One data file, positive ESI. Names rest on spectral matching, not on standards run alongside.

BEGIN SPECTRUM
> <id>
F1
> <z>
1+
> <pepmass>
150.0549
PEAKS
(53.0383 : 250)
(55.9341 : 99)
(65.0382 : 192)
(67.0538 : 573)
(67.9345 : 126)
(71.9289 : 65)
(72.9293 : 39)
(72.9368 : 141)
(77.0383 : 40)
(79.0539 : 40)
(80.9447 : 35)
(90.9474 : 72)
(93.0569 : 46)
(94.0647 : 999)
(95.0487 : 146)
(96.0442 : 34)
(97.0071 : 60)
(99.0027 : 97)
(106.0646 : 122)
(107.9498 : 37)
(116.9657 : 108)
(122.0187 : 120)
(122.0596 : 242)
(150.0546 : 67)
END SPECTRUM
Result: Composition C8H8NO2+; not identified further. Class: Pyridines and derivatives. Eluted at 140 s.
Peak formulas, by exact mass: 53.0383 C4H5+ (C4H3NO2 lost) | 65.0382 C5H5+ (C3H3NO2 lost) | 67.0538 C5H7+ (C3HNO2 lost) | 79.0539 C6H7+ (C2HNO2 lost) | 94.0647 C6H8N+ (C2O2 lost) | 95.0487 C6H7O+ (C2HNO lost) | 106.0646 C7H8N+ (CO2 lost) | 122.0596 C7H8NO+ (CO lost) | 150.0546 C8H8NO2+ precursor

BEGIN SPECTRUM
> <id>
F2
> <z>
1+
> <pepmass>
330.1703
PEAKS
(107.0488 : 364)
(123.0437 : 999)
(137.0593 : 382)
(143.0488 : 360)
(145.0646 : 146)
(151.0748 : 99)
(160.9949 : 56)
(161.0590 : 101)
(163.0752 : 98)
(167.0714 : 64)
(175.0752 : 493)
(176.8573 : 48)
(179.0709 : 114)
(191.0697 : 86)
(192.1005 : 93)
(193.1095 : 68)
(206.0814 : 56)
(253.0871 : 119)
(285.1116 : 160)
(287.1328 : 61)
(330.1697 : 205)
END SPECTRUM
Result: C19H24NO4+; most likely C19H24NO4 as [M]+. No structure assigned. Class: Isoquinolines and derivatives. Eluted at 177 s.
Chance of each structure for C19H24NO4 [M]+: COc1cc2c(cc1O)C(Cc1ccc(O)c(O)c1)[N+](C)(C)CC2 0.15 | COc1cc2c(cc1O)CC[N+](C)(C)C2Cc1ccc(O)c(O)c1 (in silico) 0.14 | something else 0.71
Peak formulas, by exact mass: 107.0488 C7H7O+ | 123.0437 C7H7O2+ | 137.0593 C8H9O2+ | 143.0488 C10H7O+ | 145.0646 C10H9O+ | 151.0748 C9H11O2+ | 161.0590 C10H9O2+ | 163.0752 C10H11O2+ | 175.0752 C11H11O2+ | 191.0697 C11H11O3+ | 192.1005 C11H14NO2+ | 206.0814 C11H12NO3+ | 285.1116 C17H17O4+ (C2H7N lost) | 330.1697 C19H24NO4+ precursor

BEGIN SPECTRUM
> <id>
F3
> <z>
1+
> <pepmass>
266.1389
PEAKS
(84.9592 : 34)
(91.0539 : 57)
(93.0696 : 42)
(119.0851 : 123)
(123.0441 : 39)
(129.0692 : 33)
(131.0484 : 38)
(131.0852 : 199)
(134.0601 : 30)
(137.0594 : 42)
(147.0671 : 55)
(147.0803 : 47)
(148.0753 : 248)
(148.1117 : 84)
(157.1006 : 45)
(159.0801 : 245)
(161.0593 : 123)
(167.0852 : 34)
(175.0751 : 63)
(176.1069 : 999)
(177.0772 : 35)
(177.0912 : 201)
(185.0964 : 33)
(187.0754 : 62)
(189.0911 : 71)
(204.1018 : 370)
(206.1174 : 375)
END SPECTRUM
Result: Composition C14H20NO4+; not identified further. Eluted at 145 s.
Peak formulas, by exact mass: 91.0539 C7H7+ | 93.0696 C7H9+ | 119.0851 C9H11+ | 131.0852 C10H11+ | 137.0594 C8H9O2+ | 147.0803 C10H11O+ | 148.0753 C9H10NO+ | 148.1117 C10H14N+ | 157.1006 C12H13+ | 159.0801 C11H11O+ | 161.0593 C10H9O2+ | 175.0751 C11H11O2+ (C3H9NO2 lost) | 176.1069 C11H14NO+ (C3H6O3 lost) | 177.0912 C11H13O2+ (C3H7NO2 lost) | 187.0754 C12H11O2+ (C2H9NO2 lost) | 189.0911 C12H13O2+ (C2H7NO2 lost) | 204.1018 C12H14NO2+ (C2H6O2 lost) | 206.1174 C12H16NO2+ (C2H4O2 lost)

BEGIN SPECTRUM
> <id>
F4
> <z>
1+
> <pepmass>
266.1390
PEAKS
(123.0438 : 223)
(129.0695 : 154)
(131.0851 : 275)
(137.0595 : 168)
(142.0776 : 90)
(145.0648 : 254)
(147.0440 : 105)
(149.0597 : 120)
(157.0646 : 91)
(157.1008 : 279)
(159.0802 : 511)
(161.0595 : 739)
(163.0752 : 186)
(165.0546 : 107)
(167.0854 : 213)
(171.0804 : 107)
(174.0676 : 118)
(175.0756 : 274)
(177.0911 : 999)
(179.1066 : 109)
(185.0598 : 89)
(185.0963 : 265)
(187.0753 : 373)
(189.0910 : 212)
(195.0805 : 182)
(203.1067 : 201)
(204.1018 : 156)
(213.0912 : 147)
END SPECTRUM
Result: Composition C14H20NO4+; not identified further. Eluted at 156 s.
Peak formulas, by exact mass: 123.0438 C7H7O2+ | 129.0695 C10H9+ | 131.0851 C10H11+ | 137.0595 C8H9O2+ | 145.0648 C10H9O+ | 147.0440 C9H7O2+ | 149.0597 C9H9O2+ | 157.0646 C11H9O+ | 157.1008 C12H13+ | 159.0802 C11H11O+ | 161.0595 C10H9O2+ | 163.0752 C10H11O2+ | 165.0546 C9H9O3+ | 167.0854 C13H11+ (CH9NO4 lost) | 171.0804 C12H11O+ (C2H9NO3 lost) | 174.0676 C11H10O2+• | 175.0756 C11H11O2+ (C3H9NO2 lost) | 177.0911 C11H13O2+ (C3H7NO2 lost) | 179.1066 C11H15O2+ (C3H5NO2 lost) | 185.0598 C12H9O2+ (C2H11NO2 lost) | 185.0963 C13H13O+ (CH7NO3 lost) | 187.0753 C12H11O2+ (C2H9NO2 lost) | 189.0910 C12H13O2+ (C2H7NO2 lost) | 195.0805 C14H11O+ (H9NO3 lost) | 203.1067 C13H15O2+ (CH5NO2 lost) | 204.1018 C12H14NO2+ (C2H6O2 lost) | 213.0912 C14H13O2+ (2 H2O + NH3 lost)

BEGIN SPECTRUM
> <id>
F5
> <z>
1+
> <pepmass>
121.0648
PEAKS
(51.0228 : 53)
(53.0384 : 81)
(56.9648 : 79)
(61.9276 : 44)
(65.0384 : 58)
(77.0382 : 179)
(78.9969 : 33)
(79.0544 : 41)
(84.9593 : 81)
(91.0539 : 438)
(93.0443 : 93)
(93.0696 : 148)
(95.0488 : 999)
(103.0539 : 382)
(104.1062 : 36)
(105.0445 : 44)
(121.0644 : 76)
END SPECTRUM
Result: Composition C8H9O+; not identified further. Eluted at 141 s.
Peak formulas, by exact mass: 51.0228 C4H3+ (C4H6O lost) | 53.0384 C4H5+ (C4H4O lost) | 65.0384 C5H5+ (C3H4O lost) | 77.0382 C6H5+ (C2H4O lost) | 79.0544 C6H7+ (C2H2O lost) | 91.0539 C7H7+ (CH2O lost) | 93.0696 C7H9+ (CO lost) | 95.0488 C6H7O+ (C2H2 lost) | 103.0539 C8H7+ (H2O lost) | 121.0644 C8H9O+ precursor

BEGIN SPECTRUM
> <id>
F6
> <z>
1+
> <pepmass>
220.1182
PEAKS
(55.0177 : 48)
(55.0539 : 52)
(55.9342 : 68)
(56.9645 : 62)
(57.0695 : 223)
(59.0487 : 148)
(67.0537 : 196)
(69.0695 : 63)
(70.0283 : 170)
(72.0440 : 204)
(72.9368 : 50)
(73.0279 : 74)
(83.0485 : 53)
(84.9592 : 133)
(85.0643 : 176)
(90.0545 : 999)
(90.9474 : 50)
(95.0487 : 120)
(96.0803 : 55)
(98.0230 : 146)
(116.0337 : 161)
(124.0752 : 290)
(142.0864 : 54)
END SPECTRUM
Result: [M+H]+ of pantothenic acid (C9H17NO5); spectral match. CC(C)(CO)C(O)C(=O)NCCC(=O)O. Compound class: Organic oxygen compounds > Organooxygen compounds. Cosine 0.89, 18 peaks. Eluted at 139 s.
Peak formulas, by exact mass: 55.0177 C3H3O+ | 55.0539 C4H7+ | 57.0695 C4H9+ | 59.0487 C3H7O+ | 67.0537 C5H7+ | 69.0695 C5H9+ | 70.0283 C3H4NO+ | 72.0440 C3H6NO+ | 73.0279 C3H5O2+ | 83.0485 C5H7O+ | 85.0643 C5H9O+ | 90.0545 C3H8NO2+ | 95.0487 C6H7O+ | 96.0803 C6H10N+ | 98.0230 C4H4NO2+ | 116.0337 C4H6NO3+ | 124.0752 C7H10NO+ (C2H8O4 lost) | 142.0864 C7H12NO2+ (C2H6O3 lost)

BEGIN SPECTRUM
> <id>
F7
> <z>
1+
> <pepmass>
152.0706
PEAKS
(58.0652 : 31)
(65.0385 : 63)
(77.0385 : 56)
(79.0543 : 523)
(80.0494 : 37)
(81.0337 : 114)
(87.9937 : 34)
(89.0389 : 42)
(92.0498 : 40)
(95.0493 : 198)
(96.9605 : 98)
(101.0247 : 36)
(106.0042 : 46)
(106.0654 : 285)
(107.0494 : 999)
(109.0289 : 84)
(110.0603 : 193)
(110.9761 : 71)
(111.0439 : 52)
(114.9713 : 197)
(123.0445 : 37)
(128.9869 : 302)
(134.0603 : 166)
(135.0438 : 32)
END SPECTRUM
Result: Composition C8H10NO2+; not identified further. Eluted at 174 s.
Peak formulas, by exact mass: 65.0385 C5H5+ (C3H5NO2 lost) | 77.0385 C6H5+ (C2H5NO2 lost) | 79.0543 C6H7+ (C2H3NO2 lost) | 81.0337 C5H5O+ (C3H5NO lost) | 89.0389 C7H5+ (CH5NO2 lost) | 92.0498 C6H6N+ (C2H4O2 lost) | 95.0493 C6H7O+ (C2H3NO lost) | 106.0654 C7H8N+ (CH2O2 lost) | 107.0494 C7H7O+ (CH3NO lost) | 109.0289 C6H5O2+ (C2H5N lost) | 110.0603 C6H8NO+ (C2H2O lost) | 111.0439 C6H7O2+ (C2H3N lost) | 134.0603 C8H8NO+ (H2O lost)

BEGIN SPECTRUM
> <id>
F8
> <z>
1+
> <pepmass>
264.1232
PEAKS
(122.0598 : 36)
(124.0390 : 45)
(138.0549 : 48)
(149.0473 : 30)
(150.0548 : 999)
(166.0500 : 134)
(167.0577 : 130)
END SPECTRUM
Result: C14H18NO4+; most likely C14H17NO4 as [M+H]+. No structure assigned. Eluted at 176 s.
Peak formulas, by exact mass: 124.0390 C6H6NO2+ | 138.0549 C7H8NO2+ | 150.0548 C8H8NO2+ | 166.0500 C8H8NO3+ (C6H10O lost) | 167.0577 C8H9NO3+•

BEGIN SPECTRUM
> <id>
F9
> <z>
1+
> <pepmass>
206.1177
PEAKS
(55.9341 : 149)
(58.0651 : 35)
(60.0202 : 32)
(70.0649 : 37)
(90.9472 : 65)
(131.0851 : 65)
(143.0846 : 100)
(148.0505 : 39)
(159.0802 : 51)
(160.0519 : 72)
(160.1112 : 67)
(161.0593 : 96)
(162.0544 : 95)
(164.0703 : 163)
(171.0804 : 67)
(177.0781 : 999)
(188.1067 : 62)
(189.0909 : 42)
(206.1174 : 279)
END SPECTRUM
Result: Composition C12H16NO2+; not identified further. Eluted at 145 s.
Peak formulas, by exact mass: 131.0851 C10H11+ (C2H5NO2 lost) | 143.0846 C11H11+ (CH5NO2 lost) | 159.0802 C11H11O+ (CH5NO lost) | 160.1112 C11H14N+ (CH2O2 lost) | 161.0593 C10H9O2+ (C2H7N lost) | 162.0544 C9H8NO2+ (C3H8 lost) | 164.0703 C9H10NO2+ (C3H6 lost) | 171.0804 C12H11O+ (H2O + NH3 lost) | 177.0781 C10H11NO2+• | 188.1067 C12H14NO+ (H2O lost) | 189.0909 C12H13O2+ (NH3 lost) | 206.1174 C12H16NO2+ precursor

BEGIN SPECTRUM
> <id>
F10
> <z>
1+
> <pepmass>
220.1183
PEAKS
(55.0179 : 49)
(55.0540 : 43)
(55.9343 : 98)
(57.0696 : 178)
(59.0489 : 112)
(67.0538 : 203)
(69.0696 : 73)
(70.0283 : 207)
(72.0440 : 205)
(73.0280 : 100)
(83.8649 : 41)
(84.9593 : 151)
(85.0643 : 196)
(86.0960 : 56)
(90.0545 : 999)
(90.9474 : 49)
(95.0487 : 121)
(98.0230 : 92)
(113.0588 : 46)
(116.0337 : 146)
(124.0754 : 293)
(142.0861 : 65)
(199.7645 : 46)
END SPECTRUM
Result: Neutral formula C9H17NO5 ([M+H]+); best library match pantothenic acid, SMILES CC(C)(CO)C(O)C(=O)NCCC(=O)O. Class: Organooxygen compounds. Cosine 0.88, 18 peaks. Eluted at 134 s.
Peak formulas, by exact mass: 55.0179 C3H3O+ | 55.0540 C4H7+ | 57.0696 C4H9+ | 59.0489 C3H7O+ | 67.0538 C5H7+ | 69.0696 C5H9+ | 70.0283 C3H4NO+ | 72.0440 C3H6NO+ | 73.0280 C3H5O2+ | 85.0643 C5H9O+ | 86.0960 C5H12N+ | 90.0545 C3H8NO2+ | 95.0487 C6H7O+ | 98.0230 C4H4NO2+ | 113.0588 C6H9O2+ | 116.0337 C4H6NO3+ | 124.0754 C7H10NO+ (C2H8O4 lost) | 142.0861 C7H12NO2+ (C2H6O3 lost)

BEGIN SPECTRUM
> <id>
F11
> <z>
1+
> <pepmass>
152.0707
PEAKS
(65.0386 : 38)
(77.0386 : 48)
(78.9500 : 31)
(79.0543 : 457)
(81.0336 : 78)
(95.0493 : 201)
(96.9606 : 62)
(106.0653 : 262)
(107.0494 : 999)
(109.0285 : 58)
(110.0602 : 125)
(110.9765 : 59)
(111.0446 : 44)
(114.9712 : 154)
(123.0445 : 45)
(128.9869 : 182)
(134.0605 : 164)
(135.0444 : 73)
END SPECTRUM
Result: Composition C8H10NO2+; not identified further. Class: Phenols. Eluted at 135 s.
Peak formulas, by exact mass: 77.0386 C6H5+ (C2H5NO2 lost) | 79.0543 C6H7+ (C2H3NO2 lost) | 81.0336 C5H5O+ (C3H5NO lost) | 95.0493 C6H7O+ (C2H3NO lost) | 106.0653 C7H8N+ (CH2O2 lost) | 107.0494 C7H7O+ (CH3NO lost) | 109.0285 C6H5O2+ (C2H5N lost) | 110.0602 C6H8NO+ (C2H2O lost) | 111.0446 C6H7O2+ (C2H3N lost) | 123.0445 C7H7O2+ (CH3N lost) | 134.0605 C8H8NO+ (H2O lost) | 135.0444 C8H7O2+ (NH3 lost)

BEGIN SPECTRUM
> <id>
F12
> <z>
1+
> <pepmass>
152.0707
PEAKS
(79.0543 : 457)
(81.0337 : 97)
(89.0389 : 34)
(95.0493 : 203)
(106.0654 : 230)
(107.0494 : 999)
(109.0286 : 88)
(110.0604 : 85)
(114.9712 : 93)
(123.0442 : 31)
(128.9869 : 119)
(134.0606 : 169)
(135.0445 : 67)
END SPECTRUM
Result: Composition C8H10NO2+; not identified further. Class: Phenols. Eluted at 146 s.
Peak formulas, by exact mass: 79.0543 C6H7+ (C2H3NO2 lost) | 81.0337 C5H5O+ (C3H5NO lost) | 95.0493 C6H7O+ (C2H3NO lost) | 106.0654 C7H8N+ (CH2O2 lost) | 107.0494 C7H7O+ (CH3NO lost) | 109.0286 C6H5O2+ (C2H5N lost) | 110.0604 C6H8NO+ (C2H2O lost) | 134.0606 C8H8NO+ (H2O lost) | 135.0445 C8H7O2+ (NH3 lost)

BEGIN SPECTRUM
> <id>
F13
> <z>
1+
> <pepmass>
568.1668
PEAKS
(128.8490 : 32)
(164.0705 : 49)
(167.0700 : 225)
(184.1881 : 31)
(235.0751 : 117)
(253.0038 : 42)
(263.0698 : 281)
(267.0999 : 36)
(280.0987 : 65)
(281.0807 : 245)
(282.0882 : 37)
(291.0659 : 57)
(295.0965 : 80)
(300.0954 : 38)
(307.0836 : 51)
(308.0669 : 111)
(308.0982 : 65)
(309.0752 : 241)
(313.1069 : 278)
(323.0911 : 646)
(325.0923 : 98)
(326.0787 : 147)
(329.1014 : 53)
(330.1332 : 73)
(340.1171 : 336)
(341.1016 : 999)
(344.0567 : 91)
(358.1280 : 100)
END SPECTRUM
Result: Precursor ion composition C25H30NO14+; no structure assigned. Eluted at 157 s.
Peak formulas, by exact mass: 164.0705 C9H10NO2+ | 167.0700 C9H11O3+ | 235.0751 C16H11O2+ | 253.0038 C3H9O13+ | 263.0698 C17H11O3+ | 281.0807 C17H13O4+ | 295.0965 C18H15O4+ | 308.0669 C18H12O5+• | 309.0752 C18H13O5+ | 313.1069 C18H17O5+ | 323.0911 C19H15O5+ | 326.0787 C18H14O6+• | 329.1014 C18H17O6+ | 330.1332 C18H20NO5+ | 340.1171 C19H18NO5+ | 341.1016 C19H17O6+ | 358.1280 C19H20NO6+

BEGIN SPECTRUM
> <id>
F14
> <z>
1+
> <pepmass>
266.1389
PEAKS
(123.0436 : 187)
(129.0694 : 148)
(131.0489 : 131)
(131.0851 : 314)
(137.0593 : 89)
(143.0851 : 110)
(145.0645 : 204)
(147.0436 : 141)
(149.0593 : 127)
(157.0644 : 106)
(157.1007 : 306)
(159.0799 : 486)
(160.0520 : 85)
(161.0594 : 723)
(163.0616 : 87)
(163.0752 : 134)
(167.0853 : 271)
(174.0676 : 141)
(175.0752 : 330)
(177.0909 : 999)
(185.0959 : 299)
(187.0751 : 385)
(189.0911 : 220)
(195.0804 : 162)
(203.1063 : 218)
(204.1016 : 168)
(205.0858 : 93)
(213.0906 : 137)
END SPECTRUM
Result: Composition C14H20NO4+; not identified further. Eluted at 152 s.
Peak formulas, by exact mass: 123.0436 C7H7O2+ | 129.0694 C10H9+ | 131.0489 C9H7O+ | 131.0851 C10H11+ | 137.0593 C8H9O2+ | 143.0851 C11H11+ | 145.0645 C10H9O+ | 147.0436 C9H7O2+ | 149.0593 C9H9O2+ | 157.0644 C11H9O+ | 157.1007 C12H13+ | 159.0799 C11H11O+ | 161.0594 C10H9O2+ | 163.0752 C10H11O2+ | 167.0853 C13H11+ (CH9NO4 lost) | 174.0676 C11H10O2+• | 175.0752 C11H11O2+ (C3H9NO2 lost) | 177.0909 C11H13O2+ (C3H7NO2 lost) | 185.0959 C13H13O+ (CH7NO3 lost) | 187.0751 C12H11O2+ (C2H9NO2 lost) | 189.0911 C12H13O2+ (C2H7NO2 lost) | 195.0804 C14H11O+ (H9NO3 lost) | 203.1063 C13H15O2+ (CH5NO2 lost) | 204.1016 C12H14NO2+ (C2H6O2 lost) | 205.0858 C12H13O3+ (C2H7NO lost) | 213.0906 C14H13O2+ (2 H2O + NH3 lost)

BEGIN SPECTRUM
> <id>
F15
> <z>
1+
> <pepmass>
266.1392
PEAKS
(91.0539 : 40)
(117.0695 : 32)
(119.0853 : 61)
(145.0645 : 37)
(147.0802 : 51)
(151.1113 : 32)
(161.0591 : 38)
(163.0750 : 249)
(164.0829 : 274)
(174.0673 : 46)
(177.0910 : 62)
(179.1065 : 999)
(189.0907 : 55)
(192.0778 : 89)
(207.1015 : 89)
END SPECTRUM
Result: Composition C14H20NO4+; not identified further. Eluted at 170 s.
Peak formulas, by exact mass: 91.0539 C7H7+ | 119.0853 C9H11+ | 147.0802 C10H11O+ | 163.0750 C10H11O2+ | 164.0829 C10H12O2+• | 177.0910 C11H13O2+ (C3H7NO2 lost) | 179.1065 C11H15O2+ (C3H5NO2 lost) | 189.0907 C12H13O2+ (C2H7NO2 lost) | 207.1015 C12H15O3+ (C2H5NO lost)

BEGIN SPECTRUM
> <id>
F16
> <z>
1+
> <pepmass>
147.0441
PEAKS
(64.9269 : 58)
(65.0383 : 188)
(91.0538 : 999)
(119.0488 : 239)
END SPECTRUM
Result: Composition C9H7O2+; not identified further. Possibly formed in the source. Eluted at 164 s.
Peak formulas, by exact mass: 65.0383 C5H5+ (C4H2O2 lost) | 91.0538 C7H7+ (C2O2 lost) | 119.0488 C8H7O+ (CO lost)

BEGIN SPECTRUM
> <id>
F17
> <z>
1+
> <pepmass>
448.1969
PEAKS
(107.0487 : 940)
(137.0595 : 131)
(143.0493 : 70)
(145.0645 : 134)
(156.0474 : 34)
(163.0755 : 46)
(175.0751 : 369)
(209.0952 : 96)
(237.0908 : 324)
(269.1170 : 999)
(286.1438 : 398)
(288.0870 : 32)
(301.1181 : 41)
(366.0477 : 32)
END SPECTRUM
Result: Composition C23H30NO8+; not identified further. Class: Isoquinolines and derivatives. Eluted at 168 s.
Peak formulas, by exact mass: 107.0487 C7H7O+ | 137.0595 C8H9O2+ | 143.0493 C10H7O+ | 145.0645 C10H9O+ | 163.0755 C10H11O2+ | 175.0751 C11H11O2+ | 209.0952 C15H13O+ | 237.0908 C16H13O2+ | 269.1170 C17H17O3+ | 286.1438 C17H20NO3+

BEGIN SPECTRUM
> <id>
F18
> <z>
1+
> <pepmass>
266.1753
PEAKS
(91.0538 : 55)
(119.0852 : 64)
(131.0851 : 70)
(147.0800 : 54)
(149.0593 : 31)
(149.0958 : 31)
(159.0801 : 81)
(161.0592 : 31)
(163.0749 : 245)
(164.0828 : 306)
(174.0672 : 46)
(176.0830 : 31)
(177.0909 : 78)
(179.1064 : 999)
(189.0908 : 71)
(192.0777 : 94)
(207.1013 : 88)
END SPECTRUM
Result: Composition C15H24NO3+; not identified further. Eluted at 173 s.
Peak formulas, by exact mass: 91.0538 C7H7+ | 119.0852 C9H11+ | 131.0851 C10H11+ | 147.0800 C10H11O+ | 163.0749 C10H11O2+ | 164.0828 C10H12O2+• | 177.0909 C11H13O2+ (C4H11NO lost) | 179.1064 C11H15O2+ (C4H9NO lost) | 189.0908 C12H13O2+ (C3H11NO lost) | 207.1013 C12H15O3+ (C3H9N lost)

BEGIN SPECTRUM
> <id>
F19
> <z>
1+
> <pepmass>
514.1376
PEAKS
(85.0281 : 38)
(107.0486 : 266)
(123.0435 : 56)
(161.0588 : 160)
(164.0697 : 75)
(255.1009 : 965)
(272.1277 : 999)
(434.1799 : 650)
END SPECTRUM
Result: C22H28NO11S+; most likely C22H27NO11S as [M+H]+. No structure assigned. Eluted at 134 s.
Peak formulas, by exact mass: 107.0486 C7H7O+ | 123.0435 C7H7O2+ | 161.0588 C10H9O2+ | 164.0697 C9H10NO2+ | 255.1009 C16H15O3+ | 272.1277 C16H18NO3+ | 434.1799 C22H28NO8+ (SO3 lost)

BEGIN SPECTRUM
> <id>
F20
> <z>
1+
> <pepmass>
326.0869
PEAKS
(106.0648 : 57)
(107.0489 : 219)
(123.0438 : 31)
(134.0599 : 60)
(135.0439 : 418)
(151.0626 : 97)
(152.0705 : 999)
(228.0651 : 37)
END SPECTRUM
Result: Tentative composition C14H16NO8+. Eluted at 145 s.
Peak formulas, by exact mass: 106.0648 C7H8N+ | 107.0489 C7H7O+ | 134.0599 C8H8NO+ | 135.0439 C8H7O2+ | 152.0705 C8H10NO2+

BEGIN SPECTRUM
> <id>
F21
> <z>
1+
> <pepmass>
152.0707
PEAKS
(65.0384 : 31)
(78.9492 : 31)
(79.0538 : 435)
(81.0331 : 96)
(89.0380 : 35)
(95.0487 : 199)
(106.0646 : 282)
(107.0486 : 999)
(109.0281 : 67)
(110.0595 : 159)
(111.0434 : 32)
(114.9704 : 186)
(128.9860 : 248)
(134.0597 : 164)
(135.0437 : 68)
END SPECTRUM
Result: Composition C8H10NO2+; not identified further. Eluted at 143 s.
Peak formulas, by exact mass: 79.0538 C6H7+ (C2H3NO2 lost) | 81.0331 C5H5O+ (C3H5NO lost) | 95.0487 C6H7O+ (C2H3NO lost) | 106.0646 C7H8N+ (CH2O2 lost) | 107.0486 C7H7O+ (CH3NO lost) | 109.0281 C6H5O2+ (C2H5N lost) | 110.0595 C6H8NO+ (C2H2O lost) | 134.0597 C8H8NO+ (H2O lost) | 135.0437 C8H7O2+ (NH3 lost)

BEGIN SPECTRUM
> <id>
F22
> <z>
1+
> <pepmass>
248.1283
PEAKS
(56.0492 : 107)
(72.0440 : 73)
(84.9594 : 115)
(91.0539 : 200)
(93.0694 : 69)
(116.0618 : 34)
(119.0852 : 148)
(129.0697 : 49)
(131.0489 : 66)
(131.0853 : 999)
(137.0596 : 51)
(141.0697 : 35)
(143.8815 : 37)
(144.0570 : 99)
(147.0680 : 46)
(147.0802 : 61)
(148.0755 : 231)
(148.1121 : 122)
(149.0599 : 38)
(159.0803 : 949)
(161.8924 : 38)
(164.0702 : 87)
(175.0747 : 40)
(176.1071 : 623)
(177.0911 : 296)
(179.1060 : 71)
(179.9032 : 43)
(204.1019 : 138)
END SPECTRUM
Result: C14H18NO3+; most likely C14H17NO3 as [M+H]+. No structure assigned. Eluted at 128 s.
Peak formulas, by exact mass: 56.0492 C3H6N+ | 72.0440 C3H6NO+ | 91.0539 C7H7+ | 93.0694 C7H9+ | 119.0852 C9H11+ | 129.0697 C10H9+ | 131.0489 C9H7O+ | 131.0853 C10H11+ | 137.0596 C8H9O2+ | 147.0802 C10H11O+ | 148.0755 C9H10NO+ | 148.1121 C10H14N+ | 159.0803 C11H11O+ (C3H7NO2 lost) | 164.0702 C9H10NO2+ (C5H8O lost) | 175.0747 C11H11O2+ (C3H7NO lost) | 176.1071 C11H14NO+ (C3H4O2 lost) | 177.0911 C11H13O2+ (C3H5NO lost) | 179.1060 C11H15O2+ (C3H3NO lost) | 204.1019 C12H14NO2+ (C2H4O lost)

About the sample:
Organism or sample type: Piper fimbriulatum
This injection: method: Orbitrap ID-X, LC-MS/MS
Study: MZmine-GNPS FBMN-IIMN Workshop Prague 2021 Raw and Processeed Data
